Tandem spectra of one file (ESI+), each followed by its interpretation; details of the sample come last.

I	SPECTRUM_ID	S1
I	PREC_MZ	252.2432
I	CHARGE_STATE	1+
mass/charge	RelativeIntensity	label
140.1433	100	C9H18N+
153.1384	47	C9H17N2+ (loss of C6H13N)
252.2436	21	precursor
195.1851	18	C12H23N2+ (loss of C3H7N)
180.1744	14	C12H22N+ (loss of C3H8N2)
138.1276	9	C9H16N+
98.0964	5	C6H12N+
155.1540	5	C9H19N2+ (loss of C6H11N)
113.1074	2
235.2163	2
$$$$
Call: Likely formula C15H29N3 ([M+H]+, ion C15H30N3+). (p = 0.98). tR 37.6 min.

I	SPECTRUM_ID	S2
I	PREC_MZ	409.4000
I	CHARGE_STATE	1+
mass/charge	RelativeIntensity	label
109.1012	100	C8H13+
123.1168	81	C9H15+
97.1012	71	C7H13+
111.1168	65	C8H15+
95.0856	52	C7H11+
151.1479	51	C11H19+
137.1323	50	C10H17+
125.1324	31	C9H17+
165.1635	27	C12H21+
391.3940	26	C27H51O+ (loss of H2O)
149.1323	16	C11H17+
191.1788	14	C14H23+
310.3113	14
193.1947	13	C14H25+
127.1116	12	C8H15O+
373.3841	11	C27H49+ (loss of 2 H2O)
205.1942	11	C15H25+
135.1168	9	C10H15+
99.0806	8	C6H11O+
179.1791	8	C13H23+
139.1114	8	C9H15O+
163.1476	8	C12H19+
121.1009	7	C9H13+
267.2676	7	C18H35O+
323.3283	7
177.1645	7	C13H21+
107.0852	6	C8H11+
141.1276	6	C9H17O+
$$$$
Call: Likely formula C27H52O2 ([M+H]+, ion C27H53O2+). (p = 0.94). tR 38.1 min.

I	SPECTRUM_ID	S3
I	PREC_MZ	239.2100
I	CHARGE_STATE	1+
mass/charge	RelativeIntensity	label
239.2114	100	precursor
182.1536	37	C11H20NO+ (loss of C3H7N)
222.1849	13	C14H24NO+ (loss of NH3)
196.1692	11	C12H22NO+ (loss of C2H5N)
221.2009	8	C14H25N2+ (loss of H2O)
124.1120	8	C8H14N+
164.1432	6	C11H18N+ (loss of C3H9NO)
138.1275	6	C9H16N+
139.1116	5	C9H15O+
98.0964	5	C6H12N+
125.0960	4	C8H13O+
126.1276	4	C8H16N+
127.1308	3
139.1228	3	C8H15N2+
178.1588	3	C12H20N+ (loss of C2H7NO)
140.1263	2
156.1381	1
165.1273	1
179.1434	1
116.9679	1
197.0406	1
$$$$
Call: Composition C14H27N2O+; not identified further. (p = 0.95). tR 38.2 min.

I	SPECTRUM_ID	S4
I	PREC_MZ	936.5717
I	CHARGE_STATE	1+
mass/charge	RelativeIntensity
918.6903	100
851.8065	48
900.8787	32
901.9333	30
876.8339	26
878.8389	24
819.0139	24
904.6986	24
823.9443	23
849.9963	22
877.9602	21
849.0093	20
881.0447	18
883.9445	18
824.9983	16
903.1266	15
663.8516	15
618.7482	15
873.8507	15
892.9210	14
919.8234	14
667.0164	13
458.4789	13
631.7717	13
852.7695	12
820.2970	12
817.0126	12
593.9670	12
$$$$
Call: Unassigned. tR 38.0 min.

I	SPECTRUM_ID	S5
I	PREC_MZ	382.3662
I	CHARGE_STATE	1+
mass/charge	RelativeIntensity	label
323.3307	100	C22H43O+ (loss of C2H5NO)
354.3727	30	C23H48NO+ (loss of CO)
382.3691	26	precursor
364.3572	8	C24H46NO+ (loss of H2O)
310.3297	5
350.3613	4
309.3262	3
$$$$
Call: Likely formula C24H47NO2 ([M+H]+, ion C24H48NO2+). (p = 0.93). tR 38.9 min.

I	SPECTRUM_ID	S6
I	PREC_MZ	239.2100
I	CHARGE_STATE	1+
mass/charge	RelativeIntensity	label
239.2115	100	precursor
182.1537	74	C11H20NO+ (loss of C3H7N)
222.1850	25	C14H24NO+ (loss of NH3)
196.1694	21	C12H22NO+ (loss of C2H5N)
139.1117	15	C9H15O+
124.1121	14	C8H14N+
164.1433	14	C11H18N+ (loss of C3H9NO)
125.0961	13	C8H13O+
98.0965	13	C6H12N+
138.1277	12	C9H16N+
221.2013	11	C14H25N2+ (loss of H2O)
126.1278	6	C8H16N+
178.1591	5	C12H20N+ (loss of C2H7NO)
127.1310	5
165.1273	4	C11H17O+ (loss of C3H10N2)
139.1229	4	C8H15N2+
140.1264	3
116.9683	2
156.1388	2
179.1447	2
95.0858	2
121.1015	2
140.1439	2
$$$$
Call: Composition C14H27N2O+; not identified further. (p = 0.95). tR 39.3 min.

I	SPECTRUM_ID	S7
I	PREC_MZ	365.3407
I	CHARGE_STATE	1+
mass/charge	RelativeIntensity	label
123.1168	100	C9H15+
109.1011	98	C8H13+
95.0856	79	C7H11+
137.1323	70	C10H17+
151.1479	65	C11H19+
113.0597	65	C6H9O2+
365.3423	50	precursor
97.1012	36	C7H13+
347.3305	33	C24H43O+ (loss of H2O)
111.1168	30	C8H15+
155.1064	29	C9H15O2+
165.1635	27	C12H21+
127.0752	24	C7H11O2+
179.1428	23	C12H19O+
141.0908	23	C8H13O2+
151.1116	22	C10H15O+
197.1530	21	C12H21O2+
165.1271	21	C11H17O+
137.0960	20	C9H13O+
123.0803	20	C8H11O+
179.1789	20	C13H23+
169.1220	18	C10H17O2+
193.1582	17	C13H21O+
193.1947	16	C14H25+
183.1377	16	C11H19O2+
221.1896	15	C15H25O+
121.1009	14	C9H13+
319.3358	13	C23H43+ (loss of CH2O2)
$$$$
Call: Composition C24H45O2+; not identified further. (p = 0.96). tR 39.3 min.

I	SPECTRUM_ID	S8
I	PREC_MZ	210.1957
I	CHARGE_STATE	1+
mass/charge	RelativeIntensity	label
153.1383	100	C9H17N2+ (loss of C3H7N)
138.1275	50	C9H16N+ (loss of C3H8N2)
210.1956	20	precursor
98.0963	19	C6H12N+
113.1071	13	C6H13N2+ (loss of C6H11N)
193.1694	7	C12H21N2+ (loss of NH3)
150.0910	4
164.1073	3
96.0809	3
148.1117	3
192.1377	3
149.1200	2
$$$$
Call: Likely formula C12H23N3 ([M+H]+, ion C12H24N3+). (p = 0.85). tR 37.7 min.

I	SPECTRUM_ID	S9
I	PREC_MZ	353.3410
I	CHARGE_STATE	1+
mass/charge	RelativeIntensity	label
109.1011	100	C8H13+
97.1012	85	C7H13+
123.1168	79	C9H15+
95.0856	68	C7H11+
111.1168	60	C8H15+
149.1322	49	C11H17+
137.1324	36	C10H17+
335.3306	33	C23H43O+ (loss of H2O)
121.1010	32	C9H13+
125.0960	30	C8H13O+
151.1478	29	C11H19+
135.1165	26	C10H15+
125.1323	23	C9H17+
107.0855	23	C8H11+
163.1479	19	C12H19+
191.1791	16	C14H23+
324.3512	16
139.1115	15	C9H15O+
115.0865	14
239.2368	13	C16H31O+
143.1067	12	C8H15O2+
167.1424	12	C11H19O+
165.1629	11	C12H21+
177.1636	11	C13H21+
317.3188	10	C23H41+ (loss of 2 H2O)
117.0542	9
97.0650	9	C6H9O+
93.0696	9	C7H9+
$$$$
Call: Likely formula C23H44O2 ([M+H]+, ion C23H45O2+). (p = 0.88). tR 37.1 min.

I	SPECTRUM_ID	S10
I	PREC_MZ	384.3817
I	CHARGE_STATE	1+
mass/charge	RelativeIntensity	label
323.3306	100	C22H43O+ (loss of C2H7NO)
384.3834	46	precursor
366.3725	26	C24H48NO+ (loss of H2O)
114.0549	17
298.3099	8	C19H40NO+ (loss of C5H10O)
103.0754	7	C5H11O2+
146.0810	5
356.3523	5	C22H46NO2+ (loss of C2H4)
354.3727	4
338.3413	3
324.3422	2
$$$$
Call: Likely formula C24H49NO2 ([M+H]+, ion C24H50NO2+). (p = 0.79). tR 39.2 min.
Structure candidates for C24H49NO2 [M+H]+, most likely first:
- NAE 22:0, CCCCCCCCCCCCCCCCCCCCCC(=O)NCCO 0.29
- other 0.71

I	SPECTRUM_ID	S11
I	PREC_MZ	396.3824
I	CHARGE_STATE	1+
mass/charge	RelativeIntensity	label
396.3832	100	precursor
354.3723	87	C23H48NO+ (loss of C2H2O)
323.3306	65	C22H43O+ (loss of C3H7NO)
127.0752	16	C7H11O2+
270.3152	14	C18H40N+
336.3622	13	C23H46N+ (loss of C2H4O2)
99.0804	11	C6H11O+
109.1012	6	C8H13+
95.0855	4	C7H11+
97.1012	4	C7H13+
123.1168	4	C9H15+
378.3713	4	C25H48NO+ (loss of H2O)
111.1169	3
368.3887	2
151.1480	2
137.1324	2
$$$$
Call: Likely formula C25H49NO2 ([M+H]+, ion C25H50NO2+). (p = 0.79). tR 37.3 min.

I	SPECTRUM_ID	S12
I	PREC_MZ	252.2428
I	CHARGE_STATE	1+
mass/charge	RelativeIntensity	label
140.1434	100	C9H18N+
153.1386	46	C9H17N2+ (loss of C6H13N)
252.2439	22	precursor
195.1853	17	C12H23N2+ (loss of C3H7N)
180.1745	13	C12H22N+ (loss of C3H8N2)
138.1278	9	C9H16N+
98.0965	5	C6H12N+
155.1541	4	C9H19N2+ (loss of C6H11N)
113.1075	2
$$$$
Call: Likely formula C15H29N3 ([M+H]+, ion C15H30N3+). (p = 0.98). tR 39.0 min.

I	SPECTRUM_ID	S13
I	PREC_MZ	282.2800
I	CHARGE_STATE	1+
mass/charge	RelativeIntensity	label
282.2793	100	precursor
247.2417	29	C18H31+ (loss of H2O + NH3)
265.2525	25	C18H33O+ (loss of NH3)
97.1012	13	C7H13+
149.1324	10	C11H17+
114.0914	10	C6H12NO+
135.1168	9	C10H15+
111.1169	9	C8H15+
95.0856	9	C7H11+
128.1070	8	C7H14NO+
109.1012	7	C8H13+
121.1011	6	C9H13+
163.1480	6
100.0758	6	C5H10NO+
142.1225	5	C8H16NO+
125.0961	5	C8H13O+
123.1167	5	C9H15+
111.0805	5	C7H11O+
170.1537	5	C10H20NO+
156.1385	4	C9H18NO+
177.1637	4
139.1115	4	C9H15O+
191.1797	4
184.1694	4	C11H22NO+ (loss of C7H14)
137.1327	3	C10H17+
226.2162	3	C14H28NO+ (loss of C4H8)
107.0856	3	C8H11+
97.0648	3	C6H9O+
$$$$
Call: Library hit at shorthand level: FA 18:1 amide | C18H35NO | [M+H]+. Double-bond position and branching are not determined. tR 39.7 min.

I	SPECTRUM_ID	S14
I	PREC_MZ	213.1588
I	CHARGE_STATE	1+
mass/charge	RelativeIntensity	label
153.1384	100	C9H17N2+ (loss of C2H4O2)
213.1593	71	precursor
98.0965	53	C6H12N+
112.1121	42	C7H14N+
138.1276	24	C9H16N+ (loss of C2H5NO2)
96.0808	7	C6H10N+
113.1073	3
114.0915	3
95.0856	2
$$$$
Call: Likely formula C11H20N2O2 ([M+H]+, ion C11H21N2O2+). (p = 0.90). tR 38.1 min.

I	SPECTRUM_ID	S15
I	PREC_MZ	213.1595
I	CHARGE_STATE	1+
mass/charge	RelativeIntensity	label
153.1385	100	C9H17N2+ (loss of C2H4O2)
98.0965	75	C6H12N+
112.1121	48	C7H14N+
213.1592	30	precursor
138.1277	22	C9H16N+ (loss of C2H5NO2)
96.0809	11	C6H10N+
114.0914	6	C6H12NO+ (loss of C5H9NO)
95.0856	4
156.1383	3
100.1121	3
113.1073	3
99.0804	3
196.1684	2
154.1228	2
171.1492	2
97.0887	2
$$$$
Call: Likely formula C11H20N2O2 ([M+H]+, ion C11H21N2O2+). (p = 0.90). tR 39.7 min.

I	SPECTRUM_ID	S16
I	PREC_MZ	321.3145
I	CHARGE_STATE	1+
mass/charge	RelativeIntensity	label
321.3148	100	precursor
303.3045	20	C22H39+ (loss of H2O)
97.1012	14	C7H13+
95.0856	11	C7H11+
109.1012	10	C8H13+
111.1169	9	C8H15+
123.1169	7	C9H15+
135.1168	6	C10H15+
149.1324	5	C11H17+
121.1011	4	C9H13+
265.0621	4
137.1323	3	C10H17+
163.1481	3	C12H19+
125.1324	3	C9H17+
111.0805	2	C7H11O+
97.0649	2	C6H9O+
177.1636	2	C13H21+
151.1481	2	C11H19+
107.0855	2	C8H11+
125.0961	2	C8H13O+
165.1641	1	C12H21+
191.1792	1	C14H23+
233.2259	1	C17H29+ (loss of C5H12O)
139.1116	1	C9H15O+
219.2104	1	C16H27+
247.2417	1	C18H31+ (loss of C4H10O)
207.2107	1	C15H27+
205.1945	1	C15H25+
$$$$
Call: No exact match. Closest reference: Lactobacillic acid, CCCCCCC1CC1CCCCCCCCCC(=O)O ([M+H-H2O]+ 279.2682), shifted by +42.0470 (+C3H6). That gives C22H41O+. tR 39.3 min.

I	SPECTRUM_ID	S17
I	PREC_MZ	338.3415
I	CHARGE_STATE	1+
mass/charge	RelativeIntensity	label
338.3413	100	precursor
321.3148	15	C22H41O+ (loss of NH3)
303.3043	15	C22H39+ (loss of H2O + NH3)
97.1012	10	C7H13+
111.1168	6	C8H15+
95.0855	6
135.1167	6	C10H15+
114.0913	6	C6H12NO+
109.1011	5	C8H13+
128.1070	5	C7H14NO+
149.1323	5	C11H17+
123.1167	4	C9H15+
121.1011	4	C9H13+
163.1480	4	C12H19+
142.1225	3	C8H16NO+
111.0804	3
100.0757	3
170.1537	3	C10H20NO+
139.1116	3	C9H15O+
125.1324	3	C9H17+
177.1634	3	C13H21+
226.2162	3	C14H28NO+
125.0960	3
156.1380	3	C9H18NO+
212.2005	3	C13H26NO+
184.1693	2	C11H22NO+
198.1846	2	C12H24NO+
153.1273	2	C10H17O+
$$$$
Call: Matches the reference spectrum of FA 22:1 amide: C22H43NO, ion [M+H]+. The chain is known only by its carbons and double bonds. tR 39.1 min.

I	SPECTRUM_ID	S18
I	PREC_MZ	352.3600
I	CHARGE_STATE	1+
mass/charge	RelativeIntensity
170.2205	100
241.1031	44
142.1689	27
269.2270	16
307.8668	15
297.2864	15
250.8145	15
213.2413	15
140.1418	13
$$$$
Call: No annotation. tR 37.3 min.

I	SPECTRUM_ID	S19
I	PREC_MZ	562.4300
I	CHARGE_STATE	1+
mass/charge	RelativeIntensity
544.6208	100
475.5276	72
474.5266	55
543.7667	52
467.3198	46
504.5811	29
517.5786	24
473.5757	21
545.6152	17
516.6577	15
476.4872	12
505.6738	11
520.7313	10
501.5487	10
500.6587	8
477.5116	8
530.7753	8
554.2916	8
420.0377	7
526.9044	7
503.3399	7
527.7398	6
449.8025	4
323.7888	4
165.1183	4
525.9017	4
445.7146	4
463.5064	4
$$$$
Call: Unassigned. tR 38.8 min.

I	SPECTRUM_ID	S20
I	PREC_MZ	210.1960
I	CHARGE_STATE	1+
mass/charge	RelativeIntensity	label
153.1386	100	C9H17N2+ (loss of C3H7N)
138.1278	34	C9H16N+ (loss of C3H8N2)
98.0965	19	C6H12N+
113.1073	8	C6H13N2+ (loss of C6H11N)
193.1698	7	C12H21N2+ (loss of NH3)
210.1952	7	precursor
96.0810	7	C6H10N+
148.1121	4
150.0913	4
150.1277	4
192.1380	3
164.1067	3
149.1201	2
$$$$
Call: Likely formula C12H23N3 ([M+H]+, ion C12H24N3+). (p = 0.85). tR 38.7 min.

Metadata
Sample origin: Homo sapiens
Instrument: LTQ Orbitrap Velos
Treatment: icMERS-CoV infection
Time: 24 h
Method: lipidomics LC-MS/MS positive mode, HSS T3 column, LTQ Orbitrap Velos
Material: primary human airway epithelial cells
Data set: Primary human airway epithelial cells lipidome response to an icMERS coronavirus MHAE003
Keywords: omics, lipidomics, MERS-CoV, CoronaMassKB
